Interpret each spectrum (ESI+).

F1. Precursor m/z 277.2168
277.217 999 C18H29O2+ precursor
161.133 136 C12H17+
151.112 124 C10H15O+
149.133 190 C11H17+
147.117 155 C11H15+
135.117 166 C10H15+
133.101 161 C10H13+
121.101 239
119.086 139 C9H11+
107.086 335 C8H11+
105.070 226 C8H9+
95.086 256 C7H11+
95.049 231 C6H7O+
93.070 598 C7H9+
91.054 163 C7H7+
81.070 393 C6H9+
81.034 168 C5H5O+
79.055 386 C6H7+
ID: The ion is C18H29O2+. May be an in-source fragment. Observed at 367 s.

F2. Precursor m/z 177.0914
177.091 999 C11H13O2+ precursor
162.068 50 C10H10O2+•
159.081 78 C11H11O+ loss of H2O
149.096 260 C10H13O+ loss of CO
144.057 11
137.060 17 C8H9O2+ loss of C3H4
131.086 49 C10H11+ loss of CH2O2
121.101 39
121.065 305 C8H9O+ loss of C3H4O
109.065 29 C7H9O+ loss of C4H4O
107.086 17 C8H11+ loss of C3H2O2
105.070 11
97.029 22 C5H5O2+ loss of C6H8
95.086 13 C7H11+ loss of C4H2O2
93.070 19 C7H9+ loss of C4H4O2
91.054 31 C7H7+ loss of C4H6O2
83.013 20 C4H3O2+ loss of C7H10
81.070 12
ID: The ion is C11H13O2+. Observed at 367 s.

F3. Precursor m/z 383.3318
383.331 999 C27H43O+ precursor
365.320 311 C27H41+ loss of H2O
161.132 178 C12H17+
159.117 184 C12H15+
149.133 154 C11H17+
147.117 239 C11H15+
145.101 190 C11H13+
135.117 175 C10H15+
133.102 207 C10H13+
123.117 135 C9H15+
121.101 212
119.086 169 C9H11+
109.101 361 C8H13+
107.086 248 C8H11+
105.070 210 C8H9+
95.086 411 C7H11+
93.070 205 C7H9+
81.070 305 C6H9+
ID: The ion is C27H43O+. Class: Steroids and steroid derivatives. Observed at 368 s.

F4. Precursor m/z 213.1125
213.112 791 C11H17O4+ precursor
141.055 999 C7H9O3+ loss of C4H8O
140.047 102 C7H8O3+•
139.039 742 C7H7O3+ loss of C4H10O
125.060 102 C7H9O2+ loss of C4H8O2
124.052 200 C7H8O2+•
113.060 54 C6H9O2+
111.044 75 C6H7O2+
109.029 293 C6H5O2+
97.065 188 C6H9O+
95.049 85 C6H7O+
93.070 41 C7H9+
93.034 32
85.065 31
83.049 45 C5H7O+
81.034 179 C5H5O+
73.065 789 C4H9O+
71.050 39
ID: The ion is C11H17O4+. Observed at 369 s.

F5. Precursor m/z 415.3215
415.317 186 C27H43O3+ precursor
397.310 52 C27H41O2+ loss of H2O
271.206 48 C19H27O+
191.107 129 C12H15O2+
189.091 51 C12H13O2+
177.091 355 C11H13O2+
175.112 51 C12H15O+
163.076 96 C10H11O2+
151.076 71 C9H11O2+
137.060 652 C8H9O2+
135.081 999 C9H11O+
119.086 788 C9H11+
109.101 76 C8H13+
107.086 67 C8H11+
95.086 114 C7H11+
93.070 56 C7H9+
91.054 61 C7H7+
81.070 153 C6H9+
ID: The ion is C27H43O3+. Observed at 370 s.

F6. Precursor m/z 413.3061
395.294 66 C27H39O2+ loss of H2O
269.190 105 C19H25O+
251.180 59 C19H23+
205.123 223 C13H17O2+
191.107 372 C12H15O2+
177.091 177 C11H13O2+
151.076 999 C9H11O2+
150.100 72
149.096 154 C10H13O+
145.101 61 C11H13+
135.081 53 C9H11O+
123.117 60 C9H15+
123.080 54 C8H11O+
109.101 84 C8H13+
107.086 56 C8H11+
95.086 152 C7H11+
93.070 52 C7H9+
81.070 134 C6H9+
ID: The ion is C27H41O3+. This ion alone may not settle the call. Observed at 371 s.

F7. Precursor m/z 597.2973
512.207 105 C31H30NO6+ loss of C5H11N
312.160 436 C19H22NO3+
286.144 958 C17H20NO3+
260.128 93 C15H18NO3+
227.071 600 C14H11O3+
201.055 999 C12H9O3+
199.075 104 C13H11O2+
197.060 117 C13H9O2+
175.039 135 C10H7O3+
171.044 122 C11H7O2+
169.065 310 C12H9O+
159.044 160 C10H7O2+
143.049 89 C10H7O+
141.070 92 C11H9+
135.044 293 C8H7O2+
131.049 97 C9H7O+
112.076 676 C6H10NO+
86.097 264 C5H12N+
ID: Ion C36H41N2O6+, likely [M+H]+ of C36H40N2O6; structure open. Observed at 373 s.
Possible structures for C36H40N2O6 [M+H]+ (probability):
  O=C(C1C=CC(C=Cc2ccc3c(c2)OCO3)C(C=Cc2ccc3c(c2)OCO3)C1C(=O)N1CCCCC1)N1CCCCC1 0.07
  Pipercyclobutanamide B, O=C(C=CC1C(C=CC=Cc2ccc3c(c2)OCO3)C(C(=O)N2CCCCC2)C1c1ccc2c(c1)OCO2)N1CCCCC1 0.05
  O=C(C=CC1C(C=Cc2ccc3c(c2)OCO3)C(C=Cc2ccc3c(c2)OCO3)C1C(=O)N1CCCCC1)N1CCCCC1 0.04
  O=C(C=CC1C(C=Cc2ccc3c(c2)OCO3)C(C=CC(=O)N2CCCCC2)C1c1ccc2c(c1)OCO2)N1CCCCC1 (in silico) 0.04
  other 0.80

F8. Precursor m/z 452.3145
452.313 364 C22H47NO6P+ precursor
434.304 264 C22H45NO5P+ loss of H2O
378.276 41 C19H41NO4P+ loss of C3H6O2
298.311 511 C19H40NO+
280.300 999 C19H38N+
155.011 96 C3H8O5P+
98.984 41 H4O4P+
98.097 39
97.102 33
84.081 151 C5H10N+
83.086 37
81.070 32
ID: Lipid LPE O-17:1 (C22H46NO6P, [M+H]+); chains and positions are not fixed. Observed at 374 s.

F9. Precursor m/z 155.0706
155.070 303 C8H11O3+ precursor
131.974 134
127.075 202 C7H11O2+ loss of CO
125.060 60
124.052 32
123.044 38 C7H7O2+ loss of CH4O
113.964 229
112.052 44
97.065 99
96.057 38
95.049 999 C6H7O+ loss of C2H4O2
90.948 82
81.034 54
72.937 219
71.050 90
ID: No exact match. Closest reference: 3,4-Dimethoxy-5-hydroxybenzaldehyde, COc1cc(C=O)cc(O)c1OC ([M+H]+ 183.0652), shifted by -27.9949 (-CO). Formula C8H10O3, [M+H]+. Treat the relationship as a lead only. Observed at 374 s.

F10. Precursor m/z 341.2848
341.284 999 C24H37O+ precursor
323.274 994 C24H35+ loss of H2O
227.180 157 C17H23+
213.164 223 C16H21+
161.133 130 C12H17+
159.117 203 C12H15+
149.133 121 C11H17+
147.117 136 C11H15+
145.101 150 C11H13+
135.117 197 C10H15+
133.101 125 C10H13+
121.101 161
119.086 132 C9H11+
109.101 192 C8H13+
107.086 183 C8H11+
95.086 241 C7H11+
93.070 133 C7H9+
81.071 229 C6H9+
ID: The ion is C24H37O+. Observed at 378 s.
Possible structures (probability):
  CC(CCC=O)C1CCC2C3CCC4CC(O)CCC4(C)C3=CCC12C as [M+H-H2O]+ 0.04
  CC(=O)CCCC1CCC2C3CC=C4CC(O)CCC4(C)C3CCC12C as [M+H-H2O]+ 0.03
  Lithocholic acid, CC(CCC(=O)O)C1CCC2C3CCC4CC(O)CCC4(C)C3CCC12C as [M+H-2H2O]+ 0.03
  other 0.90

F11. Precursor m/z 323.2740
323.274 999 C24H35+ precursor
227.180 107 C17H23+ loss of C7H12
213.164 193 C16H21+
187.148 127 C14H19+
161.133 94 C12H17+
159.117 135 C12H15+
147.117 73 C11H15+
145.101 100 C11H13+
135.117 100 C10H15+
133.101 83 C10H13+
121.101 83
119.086 82 C9H11+
109.101 128 C8H13+
107.086 120 C8H11+
105.070 107 C8H9+
95.086 124 C7H11+
93.070 92 C7H9+
81.070 150 C6H9+
ID: The ion is C24H35+. Observed at 379 s.

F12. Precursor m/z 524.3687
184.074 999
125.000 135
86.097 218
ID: Unknown. Observed at 381 s.

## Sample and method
Listed for the study as a whole: Homo sapiens, Solanum lycopersicum
Instrument: Q Exactive
Extract: 70/30 methanol/water, SPE
Group: mixture percent fecal 1_fecal 2_tomato_serum: 0_50_0_50
Method: C18-RTshift chromatography, positive mode, Q Exactive
Material: mixture of extracts
Study: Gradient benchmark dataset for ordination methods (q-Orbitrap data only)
